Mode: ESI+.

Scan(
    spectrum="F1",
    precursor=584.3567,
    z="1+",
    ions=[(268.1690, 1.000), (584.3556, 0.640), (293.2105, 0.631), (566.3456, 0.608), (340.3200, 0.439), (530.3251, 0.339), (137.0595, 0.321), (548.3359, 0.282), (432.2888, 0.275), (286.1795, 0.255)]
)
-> Ion formula probably C34H50NO7+. (p = 0.78). tR 7.5 min.
Peak assignments: 584.3556 = C34H50NO7+ (precursor) | 566.3456 = C34H48NO6+ | 548.3359 = C34H46NO5+ | 530.3251 = C34H44NO4+ | 432.2888 = C29H38NO2+ | 340.3200 = C21H42NO2+ | 293.2105 = C18H29O3+ | 286.1795 = C18H24NO2+ | 268.1690 = C18H22NO+ | 137.0595 = C8H9O2+

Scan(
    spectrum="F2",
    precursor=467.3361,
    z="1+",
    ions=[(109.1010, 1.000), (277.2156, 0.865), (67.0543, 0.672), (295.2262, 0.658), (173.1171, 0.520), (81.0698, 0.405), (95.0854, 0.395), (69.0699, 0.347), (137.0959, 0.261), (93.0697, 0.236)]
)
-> Ion formula probably C27H47O6+. (p = 0.60). tR 7.1 min.
Peak assignments: 295.2262 = C18H31O3+ | 277.2156 = C18H29O2+ | 173.1171 = C9H17O3+ | 137.0959 = C9H13O+ | 109.1010 = C8H13+ | 95.0854 = C7H11+ | 93.0697 = C7H9+ | 81.0698 = C6H9+ | 69.0699 = C5H9+ | 67.0543 = C5H7+

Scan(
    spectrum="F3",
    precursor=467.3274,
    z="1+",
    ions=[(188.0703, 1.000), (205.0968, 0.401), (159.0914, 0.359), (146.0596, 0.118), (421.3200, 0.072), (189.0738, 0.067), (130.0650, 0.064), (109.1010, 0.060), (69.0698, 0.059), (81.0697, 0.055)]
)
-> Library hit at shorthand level: FA 18:2 amide of tryptophan | C29H42N2O3 | [M+H]+. (N-acyl amide). tR 7.8 min.
Peak assignments: 421.3200 = C28H41N2O+ | 205.0968 = C11H13N2O2+ | 188.0703 = C11H10NO2+ | 159.0914 = C10H11N2+ | 146.0596 = C9H8NO+ | 130.0650 = C9H8N+ | 109.1010 = C8H13+ | 81.0697 = C6H9+

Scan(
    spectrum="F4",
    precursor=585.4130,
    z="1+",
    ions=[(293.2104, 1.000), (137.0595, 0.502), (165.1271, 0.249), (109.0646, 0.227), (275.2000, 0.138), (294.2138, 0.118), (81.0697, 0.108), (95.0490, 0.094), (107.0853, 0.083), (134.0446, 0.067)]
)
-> Composition C36H57O6+; not identified further. (p = 0.96). tR 7.3 min.
Peak assignments: 293.2104 = C18H29O3+ | 275.2000 = C18H27O2+ | 165.1271 = C11H17O+ | 137.0595 = C8H9O2+ | 109.0646 = C7H9O+ | 107.0853 = C8H11+ | 95.0490 = C6H7O+ | 81.0697 = C6H9+

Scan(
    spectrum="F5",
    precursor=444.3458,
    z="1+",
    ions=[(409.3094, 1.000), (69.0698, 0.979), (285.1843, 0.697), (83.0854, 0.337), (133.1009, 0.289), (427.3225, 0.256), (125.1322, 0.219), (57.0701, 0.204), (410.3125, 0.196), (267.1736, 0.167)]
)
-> C28H46NO3+; most likely C28H42O3 as [M+NH4]+. No structure assigned. (p = 0.99). tR 7.7 min.
Chance of each structure for C28H42O3 [M+NH4]+: (14alpha,22e)-14-hydroxyergosta-7,22-diene-3,6-dione, CC(C)C(C)C=CC(C)C1CCC2(O)C3=CC(=O)C4CC(=O)CCC4(C)C3CCC12C: 0.11 | not listed: 0.89
Peak assignments: 409.3094 = C28H41O2+ | 285.1843 = C19H25O2+ | 125.1322 = C9H17+ | 83.0854 = C6H11+ | 69.0698 = C5H9+ | 57.0701 = C4H9+

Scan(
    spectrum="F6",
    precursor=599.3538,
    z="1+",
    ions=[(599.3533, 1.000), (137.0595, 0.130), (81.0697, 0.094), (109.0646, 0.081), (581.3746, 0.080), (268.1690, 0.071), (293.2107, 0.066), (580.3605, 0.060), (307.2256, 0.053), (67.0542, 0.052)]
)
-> C33H52NaO8+; most likely C33H52O8 as [M+Na]+. No structure assigned. Another ion of the same compound would help confirm this. (p = 0.92). tR 7.1 min.
Peak assignments: 599.3533 = C33H52NaO8+ (precursor) | 307.2256 = C19H31O3+ | 293.2107 = C18H29O3+ | 137.0595 = C8H9O2+ | 109.0646 = C7H9O+ | 81.0697 = C6H9+ | 67.0542 = C5H7+

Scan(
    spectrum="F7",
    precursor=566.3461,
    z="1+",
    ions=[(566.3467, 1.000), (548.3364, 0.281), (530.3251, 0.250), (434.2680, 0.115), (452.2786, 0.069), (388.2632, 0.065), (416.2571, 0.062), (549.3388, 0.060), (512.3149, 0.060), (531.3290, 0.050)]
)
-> Precursor ion composition C34H48NO6+; no structure assigned. Possibly an in-source product of F1. tR 7.4 min.
Peak assignments: 566.3467 = C34H48NO6+ (precursor) | 548.3364 = C34H46NO5+ | 530.3251 = C34H44NO4+ | 512.3149 = C34H42NO3+ | 452.2786 = C28H38NO4+ | 434.2680 = C28H36NO3+ | 416.2571 = C28H34NO2+ | 388.2632 = C27H34NO+

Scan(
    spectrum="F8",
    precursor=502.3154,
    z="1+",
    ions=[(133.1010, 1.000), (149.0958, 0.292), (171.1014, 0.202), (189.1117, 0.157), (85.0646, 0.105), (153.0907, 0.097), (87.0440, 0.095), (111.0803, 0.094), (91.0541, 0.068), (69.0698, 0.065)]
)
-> Composition C29H44NO6+; not identified further. Likely class: Benzene and substituted derivatives. (p = 1.00). tR 7.8 min.
Peak assignments: 189.1117 = C9H17O4+ | 171.1014 = C9H15O3+ | 153.0907 = C9H13O2+ | 149.0958 = C10H13O+ | 111.0803 = C7H11O+ | 91.0541 = C7H7+ | 87.0440 = C4H7O2+ | 85.0646 = C5H9O+ | 69.0698 = C5H9+

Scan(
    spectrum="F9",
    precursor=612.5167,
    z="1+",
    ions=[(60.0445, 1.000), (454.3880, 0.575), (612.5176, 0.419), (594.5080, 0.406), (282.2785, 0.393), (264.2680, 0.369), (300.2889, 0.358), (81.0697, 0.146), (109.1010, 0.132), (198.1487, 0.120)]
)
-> Ion C36H70NO6+; neutral C36H69NO6, RDBE 3; structure open. tR 8.0 min.
Peak assignments: 612.5176 = C36H70NO6+ (precursor) | 594.5080 = C36H68NO5+ | 454.3880 = C27H52NO4+ | 300.2889 = C18H38NO2+ | 282.2785 = C18H36NO+ | 264.2680 = C18H34N+ | 198.1487 = C11H20NO2+ | 109.1010 = C8H13+ | 81.0697 = C6H9+ | 60.0445 = C2H6NO+

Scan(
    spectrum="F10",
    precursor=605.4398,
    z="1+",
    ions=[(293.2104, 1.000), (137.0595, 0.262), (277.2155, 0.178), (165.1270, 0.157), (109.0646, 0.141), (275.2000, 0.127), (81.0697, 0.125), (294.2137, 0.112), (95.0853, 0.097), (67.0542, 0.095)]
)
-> C36H61O7+ fits the precursor and fragments; [M+H]+ of C36H60O7. Structure not assigned. tR 7.4 min.
Peak assignments: 293.2104 = C18H29O3+ | 277.2155 = C18H29O2+ | 275.2000 = C18H27O2+ | 165.1270 = C11H17O+ | 137.0595 = C8H9O2+ | 109.0646 = C7H9O+ | 95.0853 = C7H11+ | 81.0697 = C6H9+ | 67.0542 = C5H7+

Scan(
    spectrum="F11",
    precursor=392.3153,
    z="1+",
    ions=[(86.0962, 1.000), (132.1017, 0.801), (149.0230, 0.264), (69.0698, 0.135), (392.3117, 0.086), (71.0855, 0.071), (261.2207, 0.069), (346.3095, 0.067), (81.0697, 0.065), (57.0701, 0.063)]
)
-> C24H41NO3, seen as [M+H]+: FA 18:3 amide of leucine. The chain is known only by its carbons and double bonds. Class: N-acyl amide. tR 7.7 min.
Peak assignments: 392.3117 = C24H42NO3+ (precursor) | 346.3095 = C23H40NO+ | 261.2207 = C18H29O+ | 149.0230 = C8H5O3+ | 132.1017 = C6H14NO2+ | 86.0962 = C5H12N+ | 81.0697 = C6H9+

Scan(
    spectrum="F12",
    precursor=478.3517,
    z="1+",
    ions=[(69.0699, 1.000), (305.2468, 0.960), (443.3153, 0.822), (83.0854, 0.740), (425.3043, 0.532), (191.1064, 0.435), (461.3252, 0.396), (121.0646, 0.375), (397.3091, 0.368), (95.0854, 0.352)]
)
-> Composition C28H48NO5+; not identified further. (p = 1.00). tR 7.1 min.
Peak assignments: 461.3252 = C28H45O5+ | 443.3153 = C28H43O4+ | 425.3043 = C28H41O3+ | 397.3091 = C27H41O2+ | 305.2468 = C20H33O2+ | 191.1064 = C12H15O2+ | 121.0646 = C8H9O+ | 95.0854 = C7H11+ | 83.0854 = C6H11+ | 69.0699 = C5H9+

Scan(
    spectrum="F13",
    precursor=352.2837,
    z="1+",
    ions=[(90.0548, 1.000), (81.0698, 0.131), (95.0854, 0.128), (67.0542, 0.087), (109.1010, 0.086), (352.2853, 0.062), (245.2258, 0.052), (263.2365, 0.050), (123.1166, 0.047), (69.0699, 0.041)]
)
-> [M+H]+ of FA 18:2 amide of alanine, C21H37NO3; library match, given at the level the spectrum supports. The chain is known only by its carbons and double bonds. Class: N-acyl amide. tR 7.4 min.
Peak assignments: 352.2853 = C21H38NO3+ (precursor) | 263.2365 = C18H31O+ | 245.2258 = C18H29+ | 123.1166 = C9H15+ | 109.1010 = C8H13+ | 95.0854 = C7H11+ | 90.0548 = C3H8NO2+ | 81.0698 = C6H9+ | 69.0699 = C5H9+ | 67.0542 = C5H7+

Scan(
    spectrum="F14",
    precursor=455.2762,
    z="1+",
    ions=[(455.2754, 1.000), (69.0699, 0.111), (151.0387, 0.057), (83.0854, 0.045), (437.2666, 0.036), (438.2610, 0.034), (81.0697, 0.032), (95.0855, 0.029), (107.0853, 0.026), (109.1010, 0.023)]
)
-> C26H40NaO5+; most likely C26H40O5 as [M+Na]+. No structure assigned. (p = 0.94). tR 7.1 min.
Peak assignments: 455.2754 = C26H40NaO5+ (precursor) | 437.2666 = C26H38NaO4+ | 151.0387 = C8H7O3+ | 109.1010 = C8H13+ | 107.0853 = C8H11+ | 95.0855 = C7H11+ | 83.0854 = C6H11+ | 81.0697 = C6H9+ | 69.0699 = C5H9+

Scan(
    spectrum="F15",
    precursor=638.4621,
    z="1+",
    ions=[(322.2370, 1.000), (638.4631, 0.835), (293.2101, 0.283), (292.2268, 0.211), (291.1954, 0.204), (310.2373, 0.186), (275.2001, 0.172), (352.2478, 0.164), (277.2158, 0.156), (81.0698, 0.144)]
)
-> Ion formula probably C36H64NO8+. (p = 0.81). tR 7.2 min.
Peak assignments: 638.4631 = C36H64NO8+ (precursor) | 352.2478 = C20H34NO4+ | 322.2370 = C19H32NO3+ | 310.2373 = C18H32NO3+ | 293.2101 = C18H29O3+ | 292.2268 = C18H30NO2+ | 291.1954 = C18H27O3+ | 277.2158 = C18H29O2+ | 275.2001 = C18H27O2+ | 81.0698 = C6H9+

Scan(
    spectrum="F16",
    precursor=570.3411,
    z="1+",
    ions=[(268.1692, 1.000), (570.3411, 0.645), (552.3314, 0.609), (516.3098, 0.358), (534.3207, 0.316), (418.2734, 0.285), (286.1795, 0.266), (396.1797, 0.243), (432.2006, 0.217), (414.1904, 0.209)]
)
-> Ion formula probably C33H48NO7+. (p = 0.90). tR 7.2 min.
Peak assignments: 570.3411 = C33H48NO7+ (precursor) | 552.3314 = C33H46NO6+ | 534.3207 = C33H44NO5+ | 516.3098 = C33H42NO4+ | 432.2006 = C23H30NO7+ | 418.2734 = C28H36NO2+ | 414.1904 = C23H28NO6+ | 396.1797 = C23H26NO5+ | 286.1795 = C18H24NO2+ | 268.1692 = C18H22NO+

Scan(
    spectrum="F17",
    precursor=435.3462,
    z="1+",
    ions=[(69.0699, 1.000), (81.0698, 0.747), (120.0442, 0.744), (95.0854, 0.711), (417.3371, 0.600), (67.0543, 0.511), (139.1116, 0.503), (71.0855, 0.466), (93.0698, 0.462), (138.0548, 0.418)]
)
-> Composition C27H47O4+; not identified further. (p = 0.97). tR 7.2 min.
Peak assignments: 139.1116 = C9H15O+ | 95.0854 = C7H11+ | 93.0698 = C7H9+ | 81.0698 = C6H9+ | 71.0855 = C5H11+ | 69.0699 = C5H9+ | 67.0543 = C5H7+

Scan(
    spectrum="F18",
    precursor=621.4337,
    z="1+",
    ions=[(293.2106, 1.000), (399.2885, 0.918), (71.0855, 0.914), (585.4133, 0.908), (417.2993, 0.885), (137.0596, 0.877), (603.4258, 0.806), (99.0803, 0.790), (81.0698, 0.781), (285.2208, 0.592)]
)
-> Ion formula probably C36H61O8+. Another ion of the same compound would help confirm this. (p = 0.62). tR 7.9 min.
Peak assignments: 603.4258 = C36H59O7+ | 585.4133 = C36H57O6+ | 417.2993 = C26H41O4+ | 399.2885 = C26H39O3+ | 293.2106 = C18H29O3+ | 285.2208 = C20H29O+ | 137.0596 = C8H9O2+ | 99.0803 = C6H11O+ | 81.0698 = C6H9+ | 71.0855 = C5H11+

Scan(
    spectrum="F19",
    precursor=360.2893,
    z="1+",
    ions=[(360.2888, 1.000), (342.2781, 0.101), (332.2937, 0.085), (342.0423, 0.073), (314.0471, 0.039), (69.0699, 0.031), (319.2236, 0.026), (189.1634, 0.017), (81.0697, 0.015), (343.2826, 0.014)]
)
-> Composition C23H38NO2+; not identified further. (p = 0.99). tR 7.3 min.
Peak assignments: 360.2888 = C23H38NO2+ (precursor) | 342.2781 = C23H36NO+ | 332.2937 = C22H38NO+ | 189.1634 = C14H21+ | 81.0697 = C6H9+ | 69.0699 = C5H9+

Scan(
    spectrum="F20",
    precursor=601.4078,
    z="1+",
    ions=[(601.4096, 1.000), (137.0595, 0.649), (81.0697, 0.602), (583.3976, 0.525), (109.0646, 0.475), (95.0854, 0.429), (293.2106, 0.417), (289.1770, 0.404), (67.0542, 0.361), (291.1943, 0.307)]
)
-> Composition C36H57O7+; not identified further. (p = 0.91). tR 7.4 min.
Peak assignments: 601.4096 = C36H57O7+ (precursor) | 583.3976 = C36H55O6+ | 293.2106 = C18H29O3+ | 291.1943 = C18H27O3+ | 137.0595 = C8H9O2+ | 109.0646 = C7H9O+ | 95.0854 = C7H11+ | 81.0697 = C6H9+ | 67.0542 = C5H7+

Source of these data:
Organism: Alternaria
Mass spectrometer: Q Exactive
Sample: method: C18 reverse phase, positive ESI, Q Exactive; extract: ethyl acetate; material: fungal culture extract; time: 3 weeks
Dataset: Chemical and Genetic Fungal Diversity
Accession: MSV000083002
